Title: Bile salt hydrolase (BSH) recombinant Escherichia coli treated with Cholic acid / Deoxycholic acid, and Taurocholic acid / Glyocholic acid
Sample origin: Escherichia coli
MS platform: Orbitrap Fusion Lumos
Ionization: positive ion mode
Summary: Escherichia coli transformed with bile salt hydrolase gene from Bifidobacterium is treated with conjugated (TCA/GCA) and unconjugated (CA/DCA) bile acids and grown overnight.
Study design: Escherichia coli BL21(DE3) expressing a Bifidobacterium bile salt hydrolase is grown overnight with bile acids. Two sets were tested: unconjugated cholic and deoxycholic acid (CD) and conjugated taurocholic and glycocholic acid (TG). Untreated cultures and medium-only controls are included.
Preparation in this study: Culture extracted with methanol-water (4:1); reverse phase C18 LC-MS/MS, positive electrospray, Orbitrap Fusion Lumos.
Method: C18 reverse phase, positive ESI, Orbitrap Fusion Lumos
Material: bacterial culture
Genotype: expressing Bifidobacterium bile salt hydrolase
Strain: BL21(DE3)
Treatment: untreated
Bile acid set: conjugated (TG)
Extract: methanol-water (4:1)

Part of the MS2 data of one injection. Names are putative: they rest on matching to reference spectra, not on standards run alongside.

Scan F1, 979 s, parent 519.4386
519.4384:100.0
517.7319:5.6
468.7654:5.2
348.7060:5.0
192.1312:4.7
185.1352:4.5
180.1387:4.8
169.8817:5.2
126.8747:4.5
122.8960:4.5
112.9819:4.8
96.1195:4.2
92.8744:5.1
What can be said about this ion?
Unassigned.

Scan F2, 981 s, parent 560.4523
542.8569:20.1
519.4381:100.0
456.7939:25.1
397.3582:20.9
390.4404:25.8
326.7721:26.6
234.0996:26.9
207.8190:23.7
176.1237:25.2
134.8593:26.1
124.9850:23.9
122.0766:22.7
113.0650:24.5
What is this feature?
Unknown.

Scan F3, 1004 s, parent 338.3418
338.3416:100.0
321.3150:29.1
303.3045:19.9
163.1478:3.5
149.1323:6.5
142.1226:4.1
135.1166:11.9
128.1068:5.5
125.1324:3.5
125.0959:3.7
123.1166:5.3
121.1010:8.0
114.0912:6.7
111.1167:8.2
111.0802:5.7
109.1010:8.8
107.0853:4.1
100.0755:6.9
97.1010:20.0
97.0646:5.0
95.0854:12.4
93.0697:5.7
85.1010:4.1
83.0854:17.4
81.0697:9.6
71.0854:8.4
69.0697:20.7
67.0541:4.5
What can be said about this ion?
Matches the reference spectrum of FA 22:1 amide: C22H43NO, ion [M+H]+.
Fragment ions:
338.3416 = C22H44NO+ (precursor)
321.3150 = C22H41O+ (loss of NH3)
303.3045 = C22H39+ (loss of H2O + NH3)
163.1478 = C12H19+ (loss of C10H25NO)
149.1323 = C11H17+ (loss of C11H27NO)
142.1226 = C8H16NO+ (loss of C14H28)
135.1166 = C10H15+
128.1068 = C7H14NO+
125.1324 = C9H17+
125.0959 = C8H13O+
123.1166 = C9H15+
121.1010 = C9H13+
114.0912 = C6H12NO+
111.1167 = C8H15+
111.0802 = C7H11O+
109.1010 = C8H13+
107.0853 = C8H11+
100.0755 = C5H10NO+
97.1010 = C7H13+
97.0646 = C6H9O+
95.0854 = C7H11+
93.0697 = C7H9+
85.1010 = C6H13+
83.0854 = C6H11+
81.0697 = C6H9+
71.0854 = C5H11+
69.0697 = C5H9+
67.0541 = C5H7+

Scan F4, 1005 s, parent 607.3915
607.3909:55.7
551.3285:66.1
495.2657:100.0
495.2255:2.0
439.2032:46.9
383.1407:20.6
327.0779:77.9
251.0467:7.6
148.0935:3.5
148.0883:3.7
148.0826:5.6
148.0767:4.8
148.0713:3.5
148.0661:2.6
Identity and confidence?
C38H56O4P+; most likely C38H55O4P as [M+H]+. No structure assigned. Class: Organic phosphoric acids and derivatives. Estimated probability 0.95.
Candidates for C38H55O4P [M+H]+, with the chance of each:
CC(C)(C)c1ccc(OP(=O)(Oc2ccc(C(C)(C)C)cc2C(C)(C)C)Oc2ccc(C(C)(C)C)cc2C(C)(C)C)cc1 (in silico) (0.15)
(2-tert-butylphenyl) bis(2,4-ditert-butylphenyl) phosphate, CC(C)(C)c1ccc(OP(=O)(Oc2ccccc2C(C)(C)C)Oc2ccc(C(C)(C)C)cc2C(C)(C)C)c(C(C)(C)C)c1 (0.14)
something else (0.71)
Fragment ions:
607.3909 = C38H56O4P+ (precursor)
551.3285 = C34H48O4P+ (loss of C4H8)
495.2657 = C30H40O4P+ (loss of C8H16)
439.2032 = C26H32O4P+ (loss of C12H24)
383.1407 = C22H24O4P+
327.0779 = C18H16O4P+
251.0467 = C12H12O4P+

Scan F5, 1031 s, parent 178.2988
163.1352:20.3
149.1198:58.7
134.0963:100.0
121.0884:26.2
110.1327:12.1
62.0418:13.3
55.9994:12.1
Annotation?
No confident match or formula.

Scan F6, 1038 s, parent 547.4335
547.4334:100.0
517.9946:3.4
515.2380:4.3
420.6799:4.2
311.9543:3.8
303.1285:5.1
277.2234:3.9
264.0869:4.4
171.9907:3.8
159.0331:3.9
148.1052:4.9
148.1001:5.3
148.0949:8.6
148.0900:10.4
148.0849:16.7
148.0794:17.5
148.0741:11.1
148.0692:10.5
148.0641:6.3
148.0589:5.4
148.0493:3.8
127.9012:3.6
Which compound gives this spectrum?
Unknown.

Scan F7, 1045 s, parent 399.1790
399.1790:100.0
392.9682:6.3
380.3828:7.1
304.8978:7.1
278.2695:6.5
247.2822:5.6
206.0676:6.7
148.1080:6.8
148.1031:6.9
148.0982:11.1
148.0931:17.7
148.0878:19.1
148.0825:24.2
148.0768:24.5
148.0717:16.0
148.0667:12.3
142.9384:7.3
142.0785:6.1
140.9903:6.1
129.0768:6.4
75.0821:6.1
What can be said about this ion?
No confident match or formula.

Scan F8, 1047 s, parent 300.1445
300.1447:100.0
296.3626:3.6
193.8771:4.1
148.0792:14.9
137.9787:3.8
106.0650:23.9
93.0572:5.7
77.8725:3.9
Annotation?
Unknown.

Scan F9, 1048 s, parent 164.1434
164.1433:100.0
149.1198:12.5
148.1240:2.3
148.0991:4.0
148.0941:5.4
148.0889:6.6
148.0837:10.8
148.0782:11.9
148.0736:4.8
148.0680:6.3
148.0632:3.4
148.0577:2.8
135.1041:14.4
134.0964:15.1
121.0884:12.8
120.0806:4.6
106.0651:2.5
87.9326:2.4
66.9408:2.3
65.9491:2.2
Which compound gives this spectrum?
Composition C11H18N+; not identified further. Estimated probability 1.00.
Candidates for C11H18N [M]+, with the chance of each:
(2-ethylphenyl)-trimethylazanium, CCc1ccccc1[N+](C)(C)C (0.07)
diethyl-methyl-phenylazanium, CC[N+](C)(CC)c1ccccc1 (0.06)
ethyl-dimethyl-(2-methylphenyl)azanium, CC[N+](C)(C)c1ccccc1C (0.04)
ethyl-dimethyl-(4-methylphenyl)azanium, CC[N+](C)(C)c1ccc(C)cc1 (0.03)
something else (0.80)
Fragment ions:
164.1433 = C11H18N+ (precursor)
149.1198 = C10H15N+•
148.1240 = C11H16+•
135.1041 = C9H13N+•
134.0964 = C9H12N+ (loss of C2H6)
121.0884 = C8H11N+•
120.0806 = C8H10N+ (loss of C3H8)
106.0651 = C7H8N+ (loss of C4H10)

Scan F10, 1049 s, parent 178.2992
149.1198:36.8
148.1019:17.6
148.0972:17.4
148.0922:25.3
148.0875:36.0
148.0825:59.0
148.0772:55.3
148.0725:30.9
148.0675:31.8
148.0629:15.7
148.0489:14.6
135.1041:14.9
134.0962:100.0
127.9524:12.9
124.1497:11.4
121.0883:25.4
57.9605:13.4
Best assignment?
No annotation.

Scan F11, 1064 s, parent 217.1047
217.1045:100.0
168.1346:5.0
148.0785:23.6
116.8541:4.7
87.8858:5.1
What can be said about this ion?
No confident match or formula.

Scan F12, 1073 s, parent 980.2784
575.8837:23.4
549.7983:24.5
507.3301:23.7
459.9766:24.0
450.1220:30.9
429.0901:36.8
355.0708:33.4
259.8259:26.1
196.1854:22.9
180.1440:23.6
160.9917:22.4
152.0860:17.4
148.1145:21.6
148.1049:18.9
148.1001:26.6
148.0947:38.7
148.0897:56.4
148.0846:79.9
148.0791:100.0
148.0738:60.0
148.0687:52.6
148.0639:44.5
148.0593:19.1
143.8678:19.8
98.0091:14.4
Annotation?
Unassigned.

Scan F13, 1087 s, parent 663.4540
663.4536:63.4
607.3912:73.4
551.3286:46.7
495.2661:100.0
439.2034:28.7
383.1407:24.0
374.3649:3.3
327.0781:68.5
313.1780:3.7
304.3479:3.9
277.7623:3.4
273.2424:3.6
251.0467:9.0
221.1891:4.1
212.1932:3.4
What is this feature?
Unassigned.

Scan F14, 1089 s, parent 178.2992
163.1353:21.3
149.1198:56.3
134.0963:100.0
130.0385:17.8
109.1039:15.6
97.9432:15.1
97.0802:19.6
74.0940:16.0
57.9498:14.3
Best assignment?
No annotation.

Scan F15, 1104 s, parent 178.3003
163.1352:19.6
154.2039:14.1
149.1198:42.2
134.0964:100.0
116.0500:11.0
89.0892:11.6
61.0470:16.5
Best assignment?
No annotation.

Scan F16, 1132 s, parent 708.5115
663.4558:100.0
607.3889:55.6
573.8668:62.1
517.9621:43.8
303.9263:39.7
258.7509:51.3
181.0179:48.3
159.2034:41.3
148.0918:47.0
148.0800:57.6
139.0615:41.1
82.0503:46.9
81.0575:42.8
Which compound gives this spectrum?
Not annotated.

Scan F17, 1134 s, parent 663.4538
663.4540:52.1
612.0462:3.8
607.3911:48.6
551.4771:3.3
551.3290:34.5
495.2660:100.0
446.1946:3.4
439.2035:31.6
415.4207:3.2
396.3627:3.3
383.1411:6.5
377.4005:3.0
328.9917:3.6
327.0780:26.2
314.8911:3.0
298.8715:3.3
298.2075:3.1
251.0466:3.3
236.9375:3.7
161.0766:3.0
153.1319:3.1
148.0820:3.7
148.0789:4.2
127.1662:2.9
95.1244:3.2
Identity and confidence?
Formula C42H63O4P, ion [M+H]+. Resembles Tris(2,4-di-tert-butylphenyl)phosphate (CC(C)(C)c1ccc(OP(=O)(Oc2ccc(C(C)(C)C)cc2C(C)(C)C)Oc2ccc(C(C)(C)C)cc2C(C)(C)C)c(C(C)(C)C)c1) but not peak for peak; possibly an isomer. Possibly an in-source product of F16.
Fragment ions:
663.4540 = C42H64O4P+ (precursor)
607.3911 = C38H56O4P+ (loss of C4H8)
551.3290 = C34H48O4P+ (loss of C8H16)
495.2660 = C30H40O4P+ (loss of C12H24)
439.2035 = C26H32O4P+
383.1411 = C22H24O4P+
